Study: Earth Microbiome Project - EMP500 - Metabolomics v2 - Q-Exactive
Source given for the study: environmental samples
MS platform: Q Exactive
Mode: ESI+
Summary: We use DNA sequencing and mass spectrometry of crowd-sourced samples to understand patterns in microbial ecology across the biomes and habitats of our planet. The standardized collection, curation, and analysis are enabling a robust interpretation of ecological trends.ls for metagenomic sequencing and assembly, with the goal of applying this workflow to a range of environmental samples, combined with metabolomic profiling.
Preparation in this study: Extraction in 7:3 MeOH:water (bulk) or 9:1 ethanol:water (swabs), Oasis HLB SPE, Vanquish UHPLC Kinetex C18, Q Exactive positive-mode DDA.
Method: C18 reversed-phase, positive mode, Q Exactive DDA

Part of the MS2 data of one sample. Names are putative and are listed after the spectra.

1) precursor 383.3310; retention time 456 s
69.070 (22.9) C5H9+
95.086 (15.5) C7H11+
107.085 (15.9) C8H11+
109.101 (13.3) C8H13+
147.117 (15.2) C11H15+
161.132 (16.8) C12H17+
271.206 (31.2) C19H27O+
273.221 (17.0)
365.319 (17.9) C27H41+ (H2O lost)
383.325 (100.0)
2) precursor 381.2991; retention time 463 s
67.054 (38.7) C5H7+
81.070 (65.6) C6H9+
93.070 (46.4) C7H9+
95.085 (71.8) C7H11+
107.086 (39.5) C8H11+
109.101 (35.7) C8H13+
121.101 (42.5) C9H13+
131.085 (29.6) C10H11+
289.252 (100.0) C20H33O+ (C3H8O3 lost)
381.296 (76.6) precursor
3) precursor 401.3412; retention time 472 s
81.070 (73.8) C6H9+
95.086 (100.0) C7H11+
107.086 (37.9) C8H11+
109.101 (79.0) C8H13+
121.101 (63.6) C9H13+
123.117 (34.4) C9H15+
135.117 (76.4) C10H15+
149.133 (79.3) C11H17+
163.148 (51.9) C12H19+
401.340 (99.0) precursor
4) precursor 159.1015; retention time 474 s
57.034 (33.8) C3H5O+
57.070 (100.0) C4H9+
75.044 (9.5) C3H7O2+ (C5H8O lost)
85.065 (73.4) C5H9O+ (C3H6O2 lost)
90.977 (64.5)
100.076 (19.3)
103.075 (29.9) C5H11O2+ (C3H4O lost)
117.960 (11.2)
131.085 (9.3)
159.102 (65.2) precursor
5) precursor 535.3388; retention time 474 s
57.070 (32.0) C4H9+
69.070 (19.8) C5H9+
83.086 (19.5) C6H11+
85.065 (17.2) C5H9O+
97.101 (28.0) C7H13+
137.000 (30.0)
155.010 (100.0)
159.102 (42.8) C8H15O3+
211.036 (17.4) C11H8NaO3+
295.094 (66.0) C16H16NaO4+
6) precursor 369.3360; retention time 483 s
57.070 (26.9) C4H9+
69.070 (10.9) C5H9+
71.086 (30.0) C5H11+
81.070 (8.6) C6H9+
85.101 (19.8) C6H13+
95.086 (22.3) C7H11+
97.101 (12.7) C7H13+
109.101 (6.2) C8H13+
189.981 (4.9)
369.337 (100.0) precursor
7) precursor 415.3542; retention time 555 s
104.992 (55.4)
119.085 (100.0) C9H11+
401.671 (4.9)
415.351 (10.3) precursor
8) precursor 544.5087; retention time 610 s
62.025 (5.6)
114.044 (5.8)
252.268 (11.3) C17H34N+
264.268 (100.0) C18H34N+
282.278 (11.2)
301.703 (6.5)
465.767 (7.4)

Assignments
1 (383.3310): C27H42O, [M+H]+: zymosterone or an isomer (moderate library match). CC(C)=CCCC(C)C1CCC2C3=C(CCC21C)C1(C)CCC(=O)CC1CC3. Belongs to Steroids and steroid derivatives.
2 (381.2991): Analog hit: MG 18:3 | [M+H]+ | delta +28.0313 | +C2H4. Formula C23H40O4, [M+H]+. Probably C2H4 more (chain two carbons longer, or two methyls); the site is not known.
3 (401.3412): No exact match. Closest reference: Lithocholic acid, CC(CCC(=O)O)C1CCC2C3CCC4CC(O)CCC4(C)C3CCC12C ([M+H-H2O]+ 359.2945), shifted by +42.0470 (+C3H6). Ion formula C27H45O2+. The scaffold is a hypothesis.
4 (159.1015): Ion formula C8H15O3+; adduct and structure open.
Chance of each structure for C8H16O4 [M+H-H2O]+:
  3-(3-methylbutyryl)-glycerol, CC(C)CC(=O)OCC(O)CO 0.12
  1,3-dihydroxypropan-2-yl 3-methylbutanoate, CC(C)CC(=O)OC(CO)CO 0.11
  pentanoic acid 2,3-dihydroxy-propyl ester, CCCCC(=O)OCC(O)CO 0.07
  not listed 0.70
5 (535.3388): Ion formula C32H48NaO5+; adduct and structure open. Another ion of the same compound would help confirm this. Confidence 0.90.
6 (369.3360): Ion formula C23H45O3+; adduct and structure open. Confidence 1.00.
7 (415.3542): Ion formula C26H48NaO2+; adduct and structure open. Another ion of the same compound would help confirm this.
8 (544.5087): Head-group and chain ions give ceramide: Cer 18:1;O2/18:2, C36H67NO3, [M+H-H2O]+.
